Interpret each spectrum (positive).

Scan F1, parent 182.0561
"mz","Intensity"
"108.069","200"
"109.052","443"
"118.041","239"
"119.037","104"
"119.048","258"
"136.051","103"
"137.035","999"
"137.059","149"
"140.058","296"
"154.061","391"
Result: Fragments: 154.061 C6H8N3O2+, 137.035 C6H5N2O2+. Likely formula C7H7N3O3 ([M+H]+, ion C7H8N3O3+). Retention time: 0.1 min.
Structure candidates for C7H7N3O3 [M+H]+, most likely first: N-(4-nitroanilino)formamide, O=CNNc1ccc([N+](=O)[O-])cc1, p=0.05; N-(2-nitroanilino)formamide, O=CNNc1ccccc1[N+](=O)[O-], p=0.05; other, p=0.90

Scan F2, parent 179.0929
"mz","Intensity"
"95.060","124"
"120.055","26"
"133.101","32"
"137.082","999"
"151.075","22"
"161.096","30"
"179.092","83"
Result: Ion formula C8H11N4O+; adduct and structure open. Retention time: 0.1 min.

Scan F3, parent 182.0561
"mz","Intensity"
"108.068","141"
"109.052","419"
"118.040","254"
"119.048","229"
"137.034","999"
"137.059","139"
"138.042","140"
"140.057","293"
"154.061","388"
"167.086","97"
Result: Assigned ions: 154.061 C6H8N3O2+, 137.034 C6H5N2O2+, 118.040 C6H4N3+. Likely formula C7H7N3O3 ([M+H]+, ion C7H8N3O3+). Retention time: 0.3 min.
Structure candidates for C7H7N3O3 [M+H]+, most likely first: N-(4-nitroanilino)formamide, O=CNNc1ccc([N+](=O)[O-])cc1, p=0.05; N-(2-nitroanilino)formamide, O=CNNc1ccccc1[N+](=O)[O-], p=0.05; other, p=0.90

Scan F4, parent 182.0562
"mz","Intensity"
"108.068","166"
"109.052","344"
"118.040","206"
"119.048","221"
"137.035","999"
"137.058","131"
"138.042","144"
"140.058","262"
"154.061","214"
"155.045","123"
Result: Fragment formulas: 154.061 C6H8N3O2+, 137.035 C6H5N2O2+. Likely formula C7H7N3O3 ([M+H]+, ion C7H8N3O3+). Retention time: 0.4 min.
Structure candidates for C7H7N3O3 [M+H]+, most likely first: N-(4-nitroanilino)formamide, O=CNNc1ccc([N+](=O)[O-])cc1, p=0.05; N-(2-nitroanilino)formamide, O=CNNc1ccccc1[N+](=O)[O-], p=0.05; other, p=0.90

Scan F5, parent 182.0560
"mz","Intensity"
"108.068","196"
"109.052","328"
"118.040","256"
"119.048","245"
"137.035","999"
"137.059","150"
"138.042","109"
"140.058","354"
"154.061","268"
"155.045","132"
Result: Main product ions: 155.045 C6H7N2O3+, 154.061 C6H8N3O2+, 137.035 C6H5N2O2+, 118.040 C6H4N3+. Likely formula C7H7N3O3 ([M+H]+, ion C7H8N3O3+). Likely class: Benzene and substituted derivatives. Retention time: 0.4 min.
Structure candidates for C7H7N3O3 [M+H]+, most likely first: N-(4-nitroanilino)formamide, O=CNNc1ccc([N+](=O)[O-])cc1, p=0.05; N-(2-nitroanilino)formamide, O=CNNc1ccccc1[N+](=O)[O-], p=0.05; other, p=0.90

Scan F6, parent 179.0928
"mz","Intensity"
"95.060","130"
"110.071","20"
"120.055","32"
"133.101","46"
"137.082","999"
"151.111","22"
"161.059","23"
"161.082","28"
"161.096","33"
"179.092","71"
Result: Assigned ions: 137.082 C6H9N4+, 95.060 C5H7N2+. Ion formula C8H11N4O+; adduct and structure open. Retention time: 0.4 min.

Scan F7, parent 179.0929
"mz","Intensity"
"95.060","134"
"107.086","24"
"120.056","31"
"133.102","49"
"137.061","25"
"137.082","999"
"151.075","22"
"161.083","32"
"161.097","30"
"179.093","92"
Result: Main product ions: 137.082 C6H9N4+, 95.060 C5H7N2+. Ion formula C8H11N4O+; adduct and structure open. Retention time: 0.5 min.

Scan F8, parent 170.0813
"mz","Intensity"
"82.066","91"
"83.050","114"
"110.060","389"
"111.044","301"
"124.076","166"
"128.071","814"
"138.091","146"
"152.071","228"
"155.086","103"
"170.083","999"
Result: Assigned ions: 128.071 C6H10NO2+, 111.044 C6H7O2+, 110.060 C6H8NO+. Ion formula C8H12NO3+; adduct and structure open. Retention time: 0.9 min.

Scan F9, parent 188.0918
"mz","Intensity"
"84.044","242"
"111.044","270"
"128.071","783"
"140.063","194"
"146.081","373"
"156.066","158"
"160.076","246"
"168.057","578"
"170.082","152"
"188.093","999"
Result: Main product ions: 146.081 C6H12NO3+, 128.071 C6H10NO2+, 111.044 C6H7O2+, 84.044 C4H6NO+. Ion formula C8H14NO4+; adduct and structure open. Retention time: 0.9 min.

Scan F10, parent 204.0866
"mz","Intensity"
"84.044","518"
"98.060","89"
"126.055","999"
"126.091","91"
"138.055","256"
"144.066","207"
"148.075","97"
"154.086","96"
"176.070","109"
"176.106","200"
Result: No confident match or formula. Retention time: 0.9 min.

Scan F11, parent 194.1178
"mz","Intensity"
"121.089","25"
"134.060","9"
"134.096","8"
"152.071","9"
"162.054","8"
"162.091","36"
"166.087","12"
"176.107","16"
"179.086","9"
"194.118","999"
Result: Peaks explained: 176.107 C11H14NO+, 166.087 C9H12NO2+, 162.091 C10H12NO+. Ion formula C11H16NO2+; adduct and structure open. Retention time: 0.9 min.

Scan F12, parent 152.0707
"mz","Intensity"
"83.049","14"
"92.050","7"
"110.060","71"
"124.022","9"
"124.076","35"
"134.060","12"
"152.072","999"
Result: Unassigned. Retention time: 1.0 min.

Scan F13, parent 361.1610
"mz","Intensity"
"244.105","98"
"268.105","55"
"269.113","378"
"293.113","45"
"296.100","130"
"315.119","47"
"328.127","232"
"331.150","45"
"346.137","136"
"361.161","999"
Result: Assigned ions: 331.150 C14H23N2O7+, 315.119 C13H19N2O7+, 293.113 C14H17N2O5+, 269.113 C12H17N2O5+. Likely formula C15H24N2O8 ([M+H]+, ion C15H25N2O8+). Retention time: 1.1 min.

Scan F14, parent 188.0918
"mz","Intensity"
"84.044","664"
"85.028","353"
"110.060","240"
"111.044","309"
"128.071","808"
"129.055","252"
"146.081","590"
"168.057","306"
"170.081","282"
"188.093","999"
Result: Assigned ions: 146.081 C6H12NO3+, 128.071 C6H10NO2+, 84.044 C4H6NO+. Ion formula C8H14NO4+; adduct and structure open. Retention time: 1.1 min.

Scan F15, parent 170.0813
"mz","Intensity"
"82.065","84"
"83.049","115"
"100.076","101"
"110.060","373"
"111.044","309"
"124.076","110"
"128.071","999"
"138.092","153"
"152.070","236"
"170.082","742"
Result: Ion formula C8H12NO3+; adduct and structure open. Retention time: 1.1 min.

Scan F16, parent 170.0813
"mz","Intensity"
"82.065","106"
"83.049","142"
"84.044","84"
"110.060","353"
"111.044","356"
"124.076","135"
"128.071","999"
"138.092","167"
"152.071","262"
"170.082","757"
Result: Fragment formulas: 128.071 C6H10NO2+, 111.044 C6H7O2+, 110.060 C6H8NO+. Ion formula C8H12NO3+; adduct and structure open. Retention time: 1.1 min.

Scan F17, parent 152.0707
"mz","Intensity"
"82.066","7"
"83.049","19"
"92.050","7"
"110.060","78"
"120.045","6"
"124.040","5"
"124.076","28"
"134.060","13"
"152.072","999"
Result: Unassigned. Retention time: 1.2 min.

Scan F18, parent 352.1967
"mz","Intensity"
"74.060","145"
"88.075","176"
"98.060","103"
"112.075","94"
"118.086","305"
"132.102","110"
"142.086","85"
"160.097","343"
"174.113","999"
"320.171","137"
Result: Main product ions: 174.113 C8H16NO3+, 160.097 C7H14NO3+, 118.086 C5H12NO2+. Likely formula C15H29NO8 ([M+H]+, ion C15H30NO8+). Retention time: 1.2 min.

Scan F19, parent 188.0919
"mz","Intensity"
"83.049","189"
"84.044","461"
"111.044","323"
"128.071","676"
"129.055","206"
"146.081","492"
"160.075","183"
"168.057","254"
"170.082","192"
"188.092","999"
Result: Assigned ions: 146.081 C6H12NO3+, 128.071 C6H10NO2+. Ion formula C8H14NO4+; adduct and structure open. Retention time: 1.2 min.

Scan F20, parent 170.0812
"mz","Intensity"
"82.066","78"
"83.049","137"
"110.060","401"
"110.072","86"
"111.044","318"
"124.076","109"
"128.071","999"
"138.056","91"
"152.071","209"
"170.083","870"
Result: Fragment formulas: 152.071 C8H10NO2+, 128.071 C6H10NO2+, 111.044 C6H7O2+, 110.060 C6H8NO+. Ion formula C8H12NO3+; adduct and structure open. Retention time: 1.3 min.

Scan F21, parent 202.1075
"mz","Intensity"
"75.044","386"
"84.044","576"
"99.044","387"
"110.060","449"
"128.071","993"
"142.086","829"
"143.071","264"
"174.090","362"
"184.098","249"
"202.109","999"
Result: Fragments: 142.086 C7H12NO2+, 128.071 C6H10NO2+, 84.044 C4H6NO+. Ion formula C9H16NO4+; adduct and structure open. Retention time: 1.3 min.

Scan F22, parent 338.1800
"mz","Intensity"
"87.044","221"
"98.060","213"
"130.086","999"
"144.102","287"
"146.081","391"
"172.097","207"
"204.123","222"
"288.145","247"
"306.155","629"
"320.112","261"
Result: Fragment formulas: 306.155 C13H24NO7+, 204.123 C9H18NO4+, 146.081 C6H12NO3+, 144.102 C7H14NO2+, 130.086 C6H12NO2+, 87.044 C4H7O2+. Likely formula C14H27NO8 ([M+H]+, ion C14H28NO8+). Likely class: Organooxygen compounds. Retention time: 1.3 min.

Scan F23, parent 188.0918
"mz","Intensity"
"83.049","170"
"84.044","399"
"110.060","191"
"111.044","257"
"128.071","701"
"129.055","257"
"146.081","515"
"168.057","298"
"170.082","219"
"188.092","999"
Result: Assigned ions: 146.081 C6H12NO3+, 128.071 C6H10NO2+. Ion formula C8H14NO4+; adduct and structure open. Retention time: 1.3 min.

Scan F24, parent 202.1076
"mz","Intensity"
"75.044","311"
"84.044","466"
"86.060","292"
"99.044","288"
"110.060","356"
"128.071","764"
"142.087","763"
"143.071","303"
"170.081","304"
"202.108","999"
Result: Ion formula C9H16NO4+; adduct and structure open. Retention time: 1.3 min.

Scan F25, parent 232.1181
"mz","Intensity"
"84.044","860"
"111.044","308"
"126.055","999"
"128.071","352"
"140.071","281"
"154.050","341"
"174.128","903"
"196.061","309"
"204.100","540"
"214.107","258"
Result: Peaks explained: 154.050 C7H8NO3+, 128.071 C6H10NO2+, 126.055 C6H8NO2+, 84.044 C4H6NO+. Ion formula C10H18NO5+; adduct and structure open. Retention time: 1.3 min.

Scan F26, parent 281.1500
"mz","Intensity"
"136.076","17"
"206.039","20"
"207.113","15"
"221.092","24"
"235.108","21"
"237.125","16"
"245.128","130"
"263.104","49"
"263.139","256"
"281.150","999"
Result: Main product ions: 263.139 C14H19N2O3+, 245.128 C14H17N2O2+, 235.108 C12H15N2O3+, 221.092 C11H13N2O3+, 207.113 C11H15N2O2+, 136.076 C8H10NO+. Best ion formula, uncertain: C14H21N2O4+. Retention time: 1.4 min.

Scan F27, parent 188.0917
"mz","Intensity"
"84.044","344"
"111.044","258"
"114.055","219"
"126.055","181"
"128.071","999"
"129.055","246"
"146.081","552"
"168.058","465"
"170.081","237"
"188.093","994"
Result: Assigned ions: 170.081 C8H12NO3+, 146.081 C6H12NO3+, 129.055 C6H9O3+, 128.071 C6H10NO2+, 111.044 C6H7O2+, 84.044 C4H6NO+. Ion formula C8H14NO4+; adduct and structure open. Retention time: 1.4 min.

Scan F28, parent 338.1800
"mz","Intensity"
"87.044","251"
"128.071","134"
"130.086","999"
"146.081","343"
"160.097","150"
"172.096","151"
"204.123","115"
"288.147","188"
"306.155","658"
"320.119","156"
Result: Fragment formulas: 306.155 C13H24NO7+, 146.081 C6H12NO3+, 130.086 C6H12NO2+, 87.044 C4H7O2+. Likely formula C14H27NO8 ([M+H]+, ion C14H28NO8+). Retention time: 1.4 min.

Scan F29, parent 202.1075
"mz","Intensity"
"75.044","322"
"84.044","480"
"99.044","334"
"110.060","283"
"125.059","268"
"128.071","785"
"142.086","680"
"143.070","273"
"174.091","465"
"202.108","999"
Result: Fragment formulas: 142.086 C7H12NO2+, 128.071 C6H10NO2+, 84.044 C4H6NO+. Ion formula C9H16NO4+; adduct and structure open. Retention time: 1.4 min.

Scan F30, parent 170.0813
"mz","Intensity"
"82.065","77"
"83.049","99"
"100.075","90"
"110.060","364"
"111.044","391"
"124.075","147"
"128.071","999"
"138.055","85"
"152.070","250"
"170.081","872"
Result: Peaks explained: 128.071 C6H10NO2+, 111.044 C6H7O2+, 110.060 C6H8NO+. Ion formula C8H12NO3+; adduct and structure open. Retention time: 1.4 min.

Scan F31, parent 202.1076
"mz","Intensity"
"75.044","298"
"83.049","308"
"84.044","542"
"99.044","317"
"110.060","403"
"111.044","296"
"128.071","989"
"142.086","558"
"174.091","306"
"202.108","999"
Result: Fragments: 142.086 C7H12NO2+, 128.071 C6H10NO2+. Ion formula C9H16NO4+; adduct and structure open. Retention time: 1.4 min.

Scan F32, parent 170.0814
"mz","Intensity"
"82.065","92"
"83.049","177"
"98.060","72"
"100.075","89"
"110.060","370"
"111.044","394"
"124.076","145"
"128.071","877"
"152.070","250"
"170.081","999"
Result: Peaks explained: 152.070 C8H10NO2+, 128.071 C6H10NO2+, 111.044 C6H7O2+, 110.060 C6H8NO+. Ion formula C8H12NO3+; adduct and structure open. Retention time: 1.5 min.

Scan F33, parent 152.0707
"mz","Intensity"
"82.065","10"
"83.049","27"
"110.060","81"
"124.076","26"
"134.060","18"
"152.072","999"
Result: Not annotated. Retention time: 1.5 min.

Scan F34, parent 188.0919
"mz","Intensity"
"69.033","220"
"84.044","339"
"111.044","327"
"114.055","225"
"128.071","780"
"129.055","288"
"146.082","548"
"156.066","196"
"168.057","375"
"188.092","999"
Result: Fragment formulas: 146.082 C6H12NO3+, 128.071 C6H10NO2+. Ion formula C8H14NO4+; adduct and structure open. Retention time: 1.6 min.

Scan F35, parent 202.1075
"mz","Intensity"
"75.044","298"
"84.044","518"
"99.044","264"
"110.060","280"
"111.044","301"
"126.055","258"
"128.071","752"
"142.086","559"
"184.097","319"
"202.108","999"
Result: Assigned ions: 142.086 C7H12NO2+, 128.071 C6H10NO2+. Ion formula C9H16NO4+; adduct and structure open. Retention time: 1.6 min.

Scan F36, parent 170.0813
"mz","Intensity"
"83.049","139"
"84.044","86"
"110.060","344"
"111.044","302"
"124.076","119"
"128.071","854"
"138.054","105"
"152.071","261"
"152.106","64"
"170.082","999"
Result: Fragment formulas: 152.071 C8H10NO2+, 128.071 C6H10NO2+, 111.044 C6H7O2+, 110.060 C6H8NO+. Ion formula C8H12NO3+; adduct and structure open. Retention time: 1.6 min.

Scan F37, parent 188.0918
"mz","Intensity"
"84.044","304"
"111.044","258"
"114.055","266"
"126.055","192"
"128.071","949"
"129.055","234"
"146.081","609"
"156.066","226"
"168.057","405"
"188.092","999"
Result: Ion formula C8H14NO4+; adduct and structure open. Retention time: 1.6 min.

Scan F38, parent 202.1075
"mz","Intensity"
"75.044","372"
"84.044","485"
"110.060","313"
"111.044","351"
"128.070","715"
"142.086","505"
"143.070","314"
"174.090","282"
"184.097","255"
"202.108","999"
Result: Assigned ions: 142.086 C7H12NO2+, 128.070 C6H10NO2+. Ion formula C9H16NO4+; adduct and structure open. Retention time: 1.6 min.

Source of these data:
Source given for the study: environmental samples
Instrument: Q Exactive
Preparation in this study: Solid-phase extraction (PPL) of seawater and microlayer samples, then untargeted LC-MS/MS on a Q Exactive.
Sample metadata: extract: solid-phase extraction (PPL); material: total organic matter; setting: seaspray mesocosm
Data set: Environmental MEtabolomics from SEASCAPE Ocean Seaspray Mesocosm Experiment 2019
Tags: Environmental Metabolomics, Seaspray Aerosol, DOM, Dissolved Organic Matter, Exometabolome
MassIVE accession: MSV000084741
